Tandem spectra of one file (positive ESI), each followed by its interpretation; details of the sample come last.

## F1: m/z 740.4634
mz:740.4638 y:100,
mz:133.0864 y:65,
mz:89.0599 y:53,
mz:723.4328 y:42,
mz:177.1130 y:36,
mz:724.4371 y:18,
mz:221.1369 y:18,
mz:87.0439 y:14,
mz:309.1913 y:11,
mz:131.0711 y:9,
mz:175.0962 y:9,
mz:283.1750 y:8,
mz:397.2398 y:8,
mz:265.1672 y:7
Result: Ion formula C32H70NO17+; adduct and structure open. Estimated probability 0.99. Retention 166 s.
Assigned peaks: 87.0439: C4H7O2+; 89.0599: C4H9O2+; 131.0711: C6H11O3+; 133.0864: C6H13O3+; 175.0962: C8H15O4+; 177.1130: C8H17O4+; 265.1672: C15H23NO3+•; 283.1750: C12H27O7+; 309.1913: C14H29O7+; 397.2398: C25H33O4+; 740.4638: C32H70NO17+ precursor

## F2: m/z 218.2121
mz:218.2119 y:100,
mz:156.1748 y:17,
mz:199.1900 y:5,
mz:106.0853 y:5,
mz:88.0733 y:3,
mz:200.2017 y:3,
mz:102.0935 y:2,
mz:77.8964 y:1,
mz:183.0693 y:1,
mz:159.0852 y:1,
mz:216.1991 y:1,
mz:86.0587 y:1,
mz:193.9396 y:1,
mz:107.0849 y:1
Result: C12H28NO2+; most likely C12H27NO2 as [M+H]+. No structure assigned. Estimated probability 0.90. Retention 172 s.
Assigned peaks: 107.0849: C8H11+ (loss of C4H17NO2); 156.1748: C10H22N+ (loss of C2H6O2); 200.2017: C12H26NO+ (loss of H2O); 218.2119: C12H28NO2+ precursor

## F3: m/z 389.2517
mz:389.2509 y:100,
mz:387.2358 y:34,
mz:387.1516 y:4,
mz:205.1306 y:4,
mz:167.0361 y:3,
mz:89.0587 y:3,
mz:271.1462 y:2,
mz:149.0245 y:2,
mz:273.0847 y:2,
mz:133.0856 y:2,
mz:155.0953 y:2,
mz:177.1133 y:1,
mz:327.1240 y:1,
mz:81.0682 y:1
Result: No confident match or formula. Retention 183 s.

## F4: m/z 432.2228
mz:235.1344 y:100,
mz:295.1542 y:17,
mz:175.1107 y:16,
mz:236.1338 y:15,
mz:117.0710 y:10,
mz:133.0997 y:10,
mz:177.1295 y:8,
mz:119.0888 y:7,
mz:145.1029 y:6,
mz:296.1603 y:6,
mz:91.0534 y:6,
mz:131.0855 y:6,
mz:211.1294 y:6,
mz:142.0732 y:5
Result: C20H34NO9+; most likely C20H30O9 as [M+NH4]+. No structure assigned. This ion alone may not settle the call. Estimated probability 0.91. Retention 200 s.
Assigned peaks: 91.0534: C7H7+; 117.0710: C9H9+; 131.0855: C10H11+; 235.1344: C14H19O3+ (loss of C6H15NO6); 295.1542: C16H23O5+ (loss of C4H11NO4)

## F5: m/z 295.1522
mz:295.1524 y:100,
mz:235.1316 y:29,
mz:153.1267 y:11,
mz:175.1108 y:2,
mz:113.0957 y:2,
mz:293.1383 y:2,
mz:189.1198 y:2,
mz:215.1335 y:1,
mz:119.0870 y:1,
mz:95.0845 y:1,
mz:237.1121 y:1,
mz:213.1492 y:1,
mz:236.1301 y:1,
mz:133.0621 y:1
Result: C14H24NaO5+; most likely C14H24O5 as [M+Na]+. No structure assigned. Estimated probability 0.91. Retention 205 s.
Structure candidates for C14H24O5 [M+Na]+, most likely first: CC(=O)OC1CC(C(C)(C)O)C(OC(C)=O)CC1C: 32%; CC(=O)OCC(C)C1OCC(OC(C)=O)C(C)C1C: 5%; CCC1(C(C)C)OC(OC(C)=O)C(OC(C)=O)C1C: 5%; [(3R,4S)-2-acetyloxy-4,5,5-triethyloxolan-3-yl] acetate, CCC1C(OC(C)=O)C(OC(C)=O)OC1(CC)CC: 4%; not listed: 54%
Assigned peaks: 113.0957: C7H13O+ (loss of C7H11NaO4); 133.0621: C7H10NaO+ (loss of C7H14O4); 153.1267: C10H17O+ (loss of C4H7NaO4); 175.1108: C12H15O+ (loss of C2H9NaO4); 213.1492: C12H21O3+ (loss of C2H3NaO2); 235.1316: C12H20NaO3+ (loss of C2H4O2); 295.1524: C14H24NaO5+ precursor

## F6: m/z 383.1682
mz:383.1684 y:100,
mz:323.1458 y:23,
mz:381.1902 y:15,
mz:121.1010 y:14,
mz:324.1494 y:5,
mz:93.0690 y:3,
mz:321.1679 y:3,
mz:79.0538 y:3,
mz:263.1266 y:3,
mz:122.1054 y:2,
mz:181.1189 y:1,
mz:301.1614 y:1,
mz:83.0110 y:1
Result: C17H28NaO8+; most likely C17H28O8 as [M+Na]+. No structure assigned. Estimated probability 0.99. Retention 215 s.
Structure candidates for C17H28O8 [M+Na]+, most likely first: 4,6,8-triacetyloxynonan-2-yl acetate, CC(=O)OC(C)CC(CC(CC(C)OC(C)=O)OC(C)=O)OC(C)=O: 30%; [5-acetyloxy-3,3-bis(2-acetyloxyethyl)pentyl] acetate, CC(=O)OCCC(CCOC(C)=O)(CCOC(C)=O)CCOC(C)=O: 20%; [(2R,3R,4R,5S)-3,4,5-triacetyloxynonan-2-yl] acetate, CCCCC(OC(C)=O)C(OC(C)=O)C(OC(C)=O)C(C)OC(C)=O: 7%; [(2S,3S,4R)-2,3,4-triacetyloxynonyl] acetate, CCCCCC(OC(C)=O)C(OC(C)=O)C(COC(C)=O)OC(C)=O: 4%; not listed: 39%
Assigned peaks: 79.0538: C6H7+; 93.0690: C7H9+; 121.1010: C9H13+; 181.1189: C9H18NaO2+; 301.1614: C13H26NaO6+ (loss of C4H2O2); 321.1679: C16H26NaO5+ (loss of CH2O3); 323.1458: C15H24NaO6+ (loss of C2H4O2); 383.1684: C17H28NaO8+ precursor

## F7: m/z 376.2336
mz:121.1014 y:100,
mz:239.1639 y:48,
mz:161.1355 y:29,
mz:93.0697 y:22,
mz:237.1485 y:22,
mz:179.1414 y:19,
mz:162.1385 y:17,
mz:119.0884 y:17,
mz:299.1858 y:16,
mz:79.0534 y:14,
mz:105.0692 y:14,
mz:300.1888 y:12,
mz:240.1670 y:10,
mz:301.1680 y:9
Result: C18H34NO7+; most likely C18H30O7 as [M+NH4]+. No structure assigned. Estimated probability 0.94. Retention 217 s.
Assigned peaks: 79.0534: C6H7+; 93.0697: C7H9+; 105.0692: C8H9+; 121.1014: C9H13+; 239.1639: C14H23O3+ (loss of C4H11NO4); 299.1858: C16H27O5+ (loss of C2H7NO2)

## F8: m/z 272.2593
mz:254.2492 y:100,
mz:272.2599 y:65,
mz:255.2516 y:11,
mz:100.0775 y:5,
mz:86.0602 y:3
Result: C16H34NO2+; most likely C16H33NO2 as [M+H]+. No structure assigned. Estimated probability 0.81. Retention 232 s.
Structure candidates for C16H33NO2 [M+H]+, most likely first: CCCCCCCCCCCCN1CCOC(O)C1 (in silico): 11%; not listed: 89%
Assigned peaks: 254.2492: C16H32NO+ (loss of H2O); 272.2599: C16H34NO2+ precursor

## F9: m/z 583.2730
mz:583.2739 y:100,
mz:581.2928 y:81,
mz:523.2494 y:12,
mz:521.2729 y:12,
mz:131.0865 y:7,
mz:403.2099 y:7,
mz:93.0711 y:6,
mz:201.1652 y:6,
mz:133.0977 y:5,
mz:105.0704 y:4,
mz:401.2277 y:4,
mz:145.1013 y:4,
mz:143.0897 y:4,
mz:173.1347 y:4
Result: No confident match or formula. Retention 266 s.

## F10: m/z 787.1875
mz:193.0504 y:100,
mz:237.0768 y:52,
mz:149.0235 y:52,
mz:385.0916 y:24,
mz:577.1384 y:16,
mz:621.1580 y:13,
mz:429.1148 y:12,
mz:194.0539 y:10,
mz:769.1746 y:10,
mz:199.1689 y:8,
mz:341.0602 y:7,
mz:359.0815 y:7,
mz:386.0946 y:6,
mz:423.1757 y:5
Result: C40H35O17+; most likely C40H34O17 as [M+H]+. No structure assigned. Estimated probability 0.91. Retention 279 s.
Structure candidates for C40H34O17 [M+H]+, most likely first: O=C(O)c1ccc(C(=O)OCCOC(=O)c2ccc(C(=O)OCCOC(=O)c3ccc(C(=O)OCCOC(=O)c4ccc(C(=O)OCCO)cc4)cc3)cc2)cc1: 21%; not listed: 79%
Assigned peaks: 149.0235: C8H5O3+; 193.0504: C10H9O4+; 237.0768: C12H13O5+; 359.0815: C11H19O13+; 385.0916: C20H17O8+; 423.1757: C32H23O+; 429.1148: C29H17O4+; 769.1746: C40H33O16+ (loss of H2O)

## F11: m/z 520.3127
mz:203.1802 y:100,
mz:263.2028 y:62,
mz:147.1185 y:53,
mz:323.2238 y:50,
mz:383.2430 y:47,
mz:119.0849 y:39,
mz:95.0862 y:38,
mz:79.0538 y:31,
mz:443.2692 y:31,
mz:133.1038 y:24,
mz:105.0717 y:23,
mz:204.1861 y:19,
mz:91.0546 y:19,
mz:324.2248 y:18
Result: C25H46NO10+; most likely C25H42O10 as [M+NH4]+. No structure assigned. Estimated probability 0.92. Retention 286 s.
Assigned peaks: 79.0538: C6H7+; 91.0546: C7H7+; 95.0862: C7H11+; 119.0849: C9H11+; 203.1802: C15H23+; 323.2238: C19H31O4+ (loss of C6H15NO6); 383.2430: C21H35O6+ (loss of C4H11NO4)

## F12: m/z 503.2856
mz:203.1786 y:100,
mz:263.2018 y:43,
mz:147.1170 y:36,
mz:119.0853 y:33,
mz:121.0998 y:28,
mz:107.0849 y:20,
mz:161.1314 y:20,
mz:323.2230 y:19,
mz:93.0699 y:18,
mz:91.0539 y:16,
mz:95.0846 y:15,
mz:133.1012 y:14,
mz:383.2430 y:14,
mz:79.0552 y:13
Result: Ion formula C25H43O10+; adduct and structure open. This ion alone may not settle the call. Estimated probability 0.95. Retention 286 s.
Assigned peaks: 79.0552: C6H7+; 91.0539: C7H7+; 93.0699: C7H9+; 95.0846: C7H11+; 107.0849: C8H11+; 119.0853: C9H11+; 133.1012: C10H13+; 147.1170: C11H15+; 203.1786: C15H23+; 263.2018: C17H27O2+; 323.2230: C19H31O4+ (loss of C6H12O6); 383.2430: C21H35O6+ (loss of C4H8O4)

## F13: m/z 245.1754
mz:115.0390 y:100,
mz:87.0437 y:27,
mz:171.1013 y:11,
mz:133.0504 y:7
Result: C13H25O4+; most likely C13H24O4 as [M+H]+. No structure assigned. Likely class: Fatty Acyls. Estimated probability 0.99. Retention 287 s.
Structure candidates for C13H24O4 [M+H]+, most likely first: dibutyl pentanedioate, CCCCOC(=O)CCCC(=O)OCCCC: 11%; bis(2-methylpropyl) pentanedioate, CC(C)COC(=O)CCCC(=O)OCC(C)C: 9%; dibutyl 2-methylbutanedioate, CCCCOC(=O)CC(C)C(=O)OCCCC: 6%; not listed: 74%
Assigned peaks: 87.0437: C4H7O2+ (loss of C9H18O2); 115.0390: C5H7O3+ (loss of C8H18O); 133.0504: C5H9O4+ (loss of C8H16); 171.1013: C9H15O3+ (loss of C4H10O)

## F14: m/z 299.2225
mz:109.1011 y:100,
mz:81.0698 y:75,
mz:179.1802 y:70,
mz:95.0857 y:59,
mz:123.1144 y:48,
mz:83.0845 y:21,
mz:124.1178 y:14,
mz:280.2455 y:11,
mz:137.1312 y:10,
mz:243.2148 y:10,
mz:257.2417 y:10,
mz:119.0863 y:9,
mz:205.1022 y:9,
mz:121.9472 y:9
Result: C17H31O4+; most likely C17H30O4 as [M+H]+. No structure assigned. Estimated probability 0.93. Retention 315 s.
Assigned peaks: 81.0698: C6H9+; 95.0857: C7H11+; 109.1011: C8H13+ (loss of C9H18O4); 119.0863: C9H11+ (loss of C8H20O4); 179.1802: C13H23+ (loss of C4H8O4)

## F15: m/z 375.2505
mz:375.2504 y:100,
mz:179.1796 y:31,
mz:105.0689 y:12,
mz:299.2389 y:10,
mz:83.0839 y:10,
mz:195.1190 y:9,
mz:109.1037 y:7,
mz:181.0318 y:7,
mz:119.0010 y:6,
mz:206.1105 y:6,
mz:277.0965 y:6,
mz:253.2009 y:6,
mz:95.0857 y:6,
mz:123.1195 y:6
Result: No confident match or formula. Retention 332 s.

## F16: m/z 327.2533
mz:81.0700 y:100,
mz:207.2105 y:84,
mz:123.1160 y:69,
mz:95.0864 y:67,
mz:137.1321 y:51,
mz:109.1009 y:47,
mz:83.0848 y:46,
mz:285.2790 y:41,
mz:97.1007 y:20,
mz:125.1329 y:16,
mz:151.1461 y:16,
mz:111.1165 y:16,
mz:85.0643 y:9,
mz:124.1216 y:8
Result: C19H35O4+; most likely C19H34O4 as [M+H]+. No structure assigned. Estimated probability 0.93. Retention 356 s.
Assigned peaks: 81.0700: C6H9+; 83.0848: C6H11+; 85.0643: C5H9O+; 95.0864: C7H11+; 97.1007: C7H13+; 109.1009: C8H13+; 111.1165: C8H15+; 123.1160: C9H15+; 125.1329: C9H17+; 137.1321: C10H17+ (loss of C9H18O4); 207.2105: C15H27+ (loss of C4H8O4)

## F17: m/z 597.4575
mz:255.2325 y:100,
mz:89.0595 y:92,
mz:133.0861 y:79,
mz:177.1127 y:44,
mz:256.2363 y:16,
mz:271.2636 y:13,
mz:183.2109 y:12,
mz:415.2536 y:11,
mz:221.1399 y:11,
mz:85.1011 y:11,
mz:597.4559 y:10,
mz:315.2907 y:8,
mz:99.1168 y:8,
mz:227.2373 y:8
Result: C31H65O10+; most likely C31H64O10 as [M+H]+. No structure assigned. Estimated probability 0.91. Retention 365 s.
Structure candidates for C31H64O10 [M+H]+, most likely first: CCCCCCCCCCCCCOCCOCCOCCOCCOCCOCCOCCOCCOCCO: 19%; CC(C)CCCCCCCCCCOCCOCCOCCOCCOCCOCCOCCOCCOCCO: 5%; CCCCCCCCCCC(C)COCCOCCOCCOCCOCCOCCOCCOCCOCCO: 4%; not listed: 72%
Assigned peaks: 85.1011: C6H13+; 89.0595: C4H9O2+; 99.1168: C7H15+; 133.0861: C6H13O3+; 177.1127: C8H17O4+; 183.2109: C13H27+; 221.1399: C10H21O5+; 227.2373: C15H31O+; 255.2325: C16H31O2+; 271.2636: C17H35O2+; 315.2907: C19H39O3+; 415.2536: C18H39O10+ (loss of C13H26); 597.4559: C31H65O10+ precursor

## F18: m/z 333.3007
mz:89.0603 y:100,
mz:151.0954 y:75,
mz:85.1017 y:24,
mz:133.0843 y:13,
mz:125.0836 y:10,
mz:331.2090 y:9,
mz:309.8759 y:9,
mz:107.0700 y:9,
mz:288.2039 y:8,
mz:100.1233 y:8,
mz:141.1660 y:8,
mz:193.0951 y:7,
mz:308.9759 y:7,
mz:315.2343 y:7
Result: C19H41O4+; most likely C19H40O4 as [M+H]+. No structure assigned. Likely class: Organooxygen compounds. Estimated probability 0.96. Retention 370 s.
Structure candidates for C19H40O4 [M+H]+, most likely first: 2-[2-(2-tridecoxyethoxy)ethoxy]ethanol, CCCCCCCCCCCCCOCCOCCOCCO: 44%; 2-[2-[2-(2-pentyloctoxy)ethoxy]ethoxy]ethanol, CCCCCCC(CCCCC)COCCOCCOCCO: 4%; 2-[2-(2-tridecan-5-yloxyethoxy)ethoxy]ethanol, CCCCCCCCC(CCCC)OCCOCCOCCO: 4%; not listed: 48%
Assigned peaks: 85.1017: C6H13+; 107.0700: C4H11O3+

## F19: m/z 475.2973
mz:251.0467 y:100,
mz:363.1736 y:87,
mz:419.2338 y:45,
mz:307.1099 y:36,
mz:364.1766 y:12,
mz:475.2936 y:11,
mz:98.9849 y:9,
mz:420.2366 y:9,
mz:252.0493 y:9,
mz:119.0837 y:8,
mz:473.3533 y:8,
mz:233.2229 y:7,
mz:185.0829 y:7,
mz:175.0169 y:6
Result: C28H44O4P+; most likely C28H43O4P as [M+H]+. No structure assigned. Likely class: Organic phosphoric acids and derivatives. Estimated probability 0.95. Retention 372 s.
Structure candidates for C28H43O4P [M+H]+, most likely first: bis(2,4-ditert-butylphenyl) hydrogen phosphate, CC(C)(C)c1ccc(OP(=O)(O)Oc2ccc(C(C)(C)C)cc2C(C)(C)C)c(C(C)(C)C)c1: 32%; not listed: 68%
Assigned peaks: 98.9849: H4O4P+; 251.0467: C12H12O4P+; 307.1099: C16H20O4P+ (loss of C12H24); 363.1736: C20H28O4P+ (loss of C8H16); 419.2338: C24H36O4P+ (loss of C4H8); 475.2936: C28H44O4P+ precursor

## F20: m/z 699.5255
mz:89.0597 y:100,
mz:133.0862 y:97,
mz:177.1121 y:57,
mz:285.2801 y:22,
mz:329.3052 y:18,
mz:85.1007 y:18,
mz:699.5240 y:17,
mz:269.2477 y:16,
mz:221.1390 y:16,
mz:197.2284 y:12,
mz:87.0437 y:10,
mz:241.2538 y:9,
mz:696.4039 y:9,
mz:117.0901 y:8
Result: C36H75O12+; most likely C36H74O12 as [M+H]+. No structure assigned. Estimated probability 0.94. Retention 387 s.
Structure candidates for C36H74O12 [M+H]+, most likely first: CCCCCCCCCCCCCCOCCOCCOCCOCCOCCOCCOCCOCCOCCOCCOCCO: 47%; not listed: 53%
Assigned peaks: 85.1007: C6H13+; 87.0437: C4H7O2+; 89.0597: C4H9O2+; 117.0901: C6H13O2+; 133.0862: C6H13O3+; 177.1121: C8H17O4+; 221.1390: C10H21O5+; 241.2538: C16H33O+; 269.2477: C17H33O2+; 285.2801: C18H37O2+; 329.3052: C20H41O3+; 699.5240: C36H75O12+ precursor

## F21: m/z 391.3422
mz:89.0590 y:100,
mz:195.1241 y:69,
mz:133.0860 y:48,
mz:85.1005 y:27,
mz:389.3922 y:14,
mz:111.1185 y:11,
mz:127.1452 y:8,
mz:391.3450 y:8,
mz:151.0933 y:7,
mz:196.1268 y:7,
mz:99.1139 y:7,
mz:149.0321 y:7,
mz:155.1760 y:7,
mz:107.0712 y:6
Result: C22H47O5+; most likely C22H46O5 as [M+H]+. No structure assigned. Estimated probability 0.95. Retention 396 s.
Structure candidates for C22H46O5 [M+H]+, most likely first: 2-[2-[2-(2-tetradecoxyethoxy)ethoxy]ethoxy]ethanol, CCCCCCCCCCCCCCOCCOCCOCCOCCO: 48%; not listed: 52%
Assigned peaks: 85.1005: C6H13+; 107.0712: C4H11O3+; 195.1241: C8H19O5+ (loss of C14H28); 391.3450: C22H47O5+ precursor

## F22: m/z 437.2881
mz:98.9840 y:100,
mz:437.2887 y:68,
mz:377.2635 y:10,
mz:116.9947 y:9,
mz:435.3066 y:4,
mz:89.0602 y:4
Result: C23H42NaO6+; most likely C23H42O6 as [M+Na]+. No structure assigned. Estimated probability 0.98. Retention 396 s.
Structure candidates for C23H42O6 [M+Na]+, most likely first: CCCCCCCCCCCCCCC(OC(C)=O)C(COC(C)=O)OC(C)=O (in silico): 7%; methyl 9,10-diacetyloxyoctadecanoate, CCCCCCCCC(OC(C)=O)C(CCCCCCCC(=O)OC)OC(C)=O: 5%; CCCCCCCCCCCCCC(CC(COC(C)=O)OC(C)=O)OC(C)=O (in silico): 3%; not listed: 85%

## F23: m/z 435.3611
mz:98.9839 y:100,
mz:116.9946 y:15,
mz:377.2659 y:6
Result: C24H52O4P+; most likely C24H51O4P as [M+H]+. No structure assigned. Estimated probability 0.91. Retention 398 s.
Structure candidates for C24H51O4P [M+H]+, most likely first: Tris(2-ethylhexyl)phosphate, CCCCC(CC)COP(=O)(OCC(CC)CCCC)OCC(CC)CCCC: 30%; dodecyl dihexyl phosphate, CCCCCCCCCCCCOP(=O)(OCCCCCC)OCCCCCC: 5%; not listed: 65%
Assigned peaks: 98.9839: H4O4P+

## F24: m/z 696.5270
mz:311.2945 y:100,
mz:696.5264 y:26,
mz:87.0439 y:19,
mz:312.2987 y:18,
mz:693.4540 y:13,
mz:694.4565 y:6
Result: C36H74NO11+; most likely C36H70O11 as [M+NH4]+. No structure assigned. Estimated probability 0.92. Retention 475 s.
Structure candidates for C36H70O11 [M+NH4]+, most likely first: CCCCCCCCCCCCCCCCCC(=O)OCCOCCOCCOCCOCCOCCOCCOCCOC(C)=O: 34%; CCCCCCCCCCCCCCCCCC(=O)OCCOCCOCCOCCOCCOCCOCCOCCC(=O)OC: 27%; not listed: 39%
Assigned peaks: 87.0439: C4H7O2+; 311.2945: C20H39O2+; 696.5264: C36H74NO11+ precursor

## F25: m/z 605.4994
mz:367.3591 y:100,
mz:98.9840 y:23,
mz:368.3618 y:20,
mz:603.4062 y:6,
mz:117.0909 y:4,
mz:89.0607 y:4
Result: C34H69O8+; most likely C34H68O8 as [M+H]+. No structure assigned. Estimated probability 0.93. Retention 529 s.
Structure candidates for C34H68O8 [M+H]+, most likely first: CCCCCCCCCCCCCCCCCCCCCC(=O)OCCOCCOCCOCCOCCOCCO (in silico): 20%; not listed: 80%
Assigned peaks: 117.0909: C6H13O2+; 367.3591: C24H47O2+

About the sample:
Sample origin: Homo sapiens
Acquired on: maXis
Run details: material: feces (swab extract); extract: 90% ethanol
Title: AMG 500 09202016
